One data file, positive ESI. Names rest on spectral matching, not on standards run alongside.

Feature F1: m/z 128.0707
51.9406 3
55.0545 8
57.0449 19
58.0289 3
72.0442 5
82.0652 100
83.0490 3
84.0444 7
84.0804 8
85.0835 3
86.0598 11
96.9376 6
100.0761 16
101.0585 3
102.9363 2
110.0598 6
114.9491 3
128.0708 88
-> The ion is C6H10NO2+. Likely class: Carboxylic acids and derivatives. Confidence 1.00. RT 23 s. Collision energy 32.
Assigned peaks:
128.0708 = C6H10NO2+ precursor
110.0598 = C6H8NO+ (loss of H2O)
100.0761 = C5H10NO+ (loss of CO)
86.0598 = C4H8NO+ (loss of C2H2O)
84.0804 = C5H10N+ (loss of CO2)
84.0444 = C4H6NO+ (loss of C2H4O)
82.0652 = C5H8N+ (loss of CH2O2)
72.0442 = C3H6NO+ (loss of C3H4O)
55.0545 = C4H7+ (loss of C2H3NO2)

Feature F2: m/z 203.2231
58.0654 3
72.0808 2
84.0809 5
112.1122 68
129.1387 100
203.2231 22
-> The ion is C10H27N4+. Likely class: Organonitrogen compounds. Confidence 1.00. RT 25 s. Collision energy 32.
Assigned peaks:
203.2231 = C10H27N4+ precursor
129.1387 = C7H17N2+ (loss of C3H10N2)
84.0809 = C5H10N+ (loss of C5H17N3)

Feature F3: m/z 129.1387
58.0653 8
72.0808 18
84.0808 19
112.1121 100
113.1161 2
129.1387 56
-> The ion is C7H17N2+. Likely class: Organonitrogen compounds. May be an in-source fragment. Confidence 1.00. RT 25 s. Collision energy 32.
Assigned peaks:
129.1387 = C7H17N2+ precursor
112.1121 = C7H14N+ (loss of NH3)
84.0808 = C5H10N+ (loss of C2H7N)
72.0808 = C4H10N+ (loss of C3H7N)
58.0653 = C3H8N+ (loss of C4H9N)

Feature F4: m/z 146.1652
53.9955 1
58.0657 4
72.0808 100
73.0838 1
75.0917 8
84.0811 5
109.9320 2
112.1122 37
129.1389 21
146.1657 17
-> [M+H]+, C7H19N3, NCCCCNCCCN, spermidine [level 2]. (Organonitrogen compounds). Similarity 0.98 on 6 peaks. RT 25 s. Collision energy 32.
Assigned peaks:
146.1657 = C7H20N3+ precursor
129.1389 = C7H17N2+ (loss of NH3)
75.0917 = C3H11N2+ (loss of C4H9N)
72.0808 = C4H10N+ from *CCCCN
58.0657 = C3H8N+ (loss of C4H12N2)

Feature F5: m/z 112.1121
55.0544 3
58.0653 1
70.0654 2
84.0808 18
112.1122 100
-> The ion is C7H14N+. May be an in-source fragment. Confidence 1.00. RT 25 s. Collision energy 32.
Assigned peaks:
112.1122 = C7H14N+ precursor
84.0808 = C5H10N+ (loss of C2H4)
70.0654 = C4H8N+ (loss of C3H6)
55.0544 = C4H7+ (loss of C3H7N)

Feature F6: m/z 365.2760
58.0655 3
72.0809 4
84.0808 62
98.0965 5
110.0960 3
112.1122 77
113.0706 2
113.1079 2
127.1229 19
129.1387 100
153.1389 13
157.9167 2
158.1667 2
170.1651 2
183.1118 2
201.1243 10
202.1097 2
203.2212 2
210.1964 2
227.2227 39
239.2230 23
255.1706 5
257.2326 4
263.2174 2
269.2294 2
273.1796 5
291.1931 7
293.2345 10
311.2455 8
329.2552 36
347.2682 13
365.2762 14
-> Likely formula C16H36N4O5 ([M+H]+, ion C16H37N4O5+). Likely class: Organooxygen compounds. Confidence 0.98. RT 26 s. Collision energy 32.
Assigned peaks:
365.2762 = C16H37N4O5+ precursor
329.2552 = C16H33N4O3+ (loss of 2 H2O)
311.2455 = C16H31N4O2+ (loss of 3 H2O)
293.2345 = C16H29N4O+ (loss of H8O4)
255.1706 = C13H23N2O3+ (loss of C3H14N2O2)
239.2230 = C13H27N4+ (loss of C3H10O5)
227.2227 = C12H27N4+ (loss of C4H10O5)
153.1389 = C9H17N2+
129.1387 = C7H17N2+
127.1229 = C7H15N2+
112.1122 = C7H14N+
98.0965 = C6H12N+
84.0808 = C5H10N+

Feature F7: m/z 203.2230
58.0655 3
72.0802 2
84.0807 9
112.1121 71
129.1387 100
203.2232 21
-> The ion is C10H27N4+. Likely class: Organonitrogen compounds. Confidence 1.00. RT 33 s. Collision energy 32.
Assigned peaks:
203.2232 = C10H27N4+ precursor
129.1387 = C7H17N2+ (loss of C3H10N2)
84.0807 = C5H10N+ (loss of C5H17N3)

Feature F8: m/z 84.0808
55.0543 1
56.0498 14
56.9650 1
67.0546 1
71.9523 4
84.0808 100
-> The ion is C5H10N+. Confidence 1.00. RT 33 s. Collision energy 32.
Assigned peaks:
84.0808 = C5H10N+ precursor
67.0546 = C5H7+ (loss of NH3)
56.0498 = C3H6N+ (loss of C2H4)
55.0543 = C4H7+ (loss of CH3N)
Structure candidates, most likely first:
Prolinol, OCC1CCCN1 as [M+H-H2O]+, p=7%
piperidin-3-ol, OC1CCCNC1 as [M+H-H2O]+, p=7%
Tetrahydropyridine, C1=CNCCC1 as [M+H]+, p=5%
not listed, p=81%

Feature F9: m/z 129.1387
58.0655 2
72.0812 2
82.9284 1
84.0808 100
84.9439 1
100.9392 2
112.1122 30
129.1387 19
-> The ion is C7H17N2+. Likely class: Organonitrogen compounds. May be an in-source fragment. Confidence 1.00. RT 33 s. Collision energy 32.
Assigned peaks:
129.1387 = C7H17N2+ precursor
112.1122 = C7H14N+ (loss of NH3)
84.0808 = C5H10N+ (loss of C2H7N)

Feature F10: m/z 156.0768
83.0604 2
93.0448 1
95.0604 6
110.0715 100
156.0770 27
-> The ion is C6H10N3O2+. Likely class: Carboxylic acids and derivatives. May be an in-source fragment. Confidence 1.00. RT 33 s. Collision energy 32.
Assigned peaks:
156.0770 = C6H10N3O2+ precursor
110.0715 = C5H8N3+ (loss of CH2O2)
95.0604 = C5H7N2+ (loss of CH3NO2)

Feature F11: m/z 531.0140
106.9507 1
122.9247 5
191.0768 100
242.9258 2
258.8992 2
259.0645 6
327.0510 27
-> Unknown. RT 34 s. Collision energy 32.

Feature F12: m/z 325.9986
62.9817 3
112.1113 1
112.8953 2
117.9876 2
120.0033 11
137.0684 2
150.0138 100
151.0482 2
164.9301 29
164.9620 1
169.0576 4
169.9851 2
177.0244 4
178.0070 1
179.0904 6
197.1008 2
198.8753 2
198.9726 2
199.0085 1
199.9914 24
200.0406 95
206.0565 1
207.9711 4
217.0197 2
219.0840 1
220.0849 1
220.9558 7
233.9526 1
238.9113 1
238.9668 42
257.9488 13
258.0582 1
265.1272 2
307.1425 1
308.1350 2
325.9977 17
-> No confident match or formula. RT 37 s. Collision energy 32.

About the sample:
Organism: Homo sapiens
Acquired on: Thermo Q Exactive HF-X Orbitrap
Preparation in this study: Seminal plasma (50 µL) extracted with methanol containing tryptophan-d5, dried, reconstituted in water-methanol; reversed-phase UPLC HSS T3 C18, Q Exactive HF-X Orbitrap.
This injection: birth outcome: Live birth; clinical group: normal semen quality; material: seminal plasma; chromatography: Reversed phase; Acquity UPLC HSS T3 C18 (100 x 2.1mm, 1.8um)
Project: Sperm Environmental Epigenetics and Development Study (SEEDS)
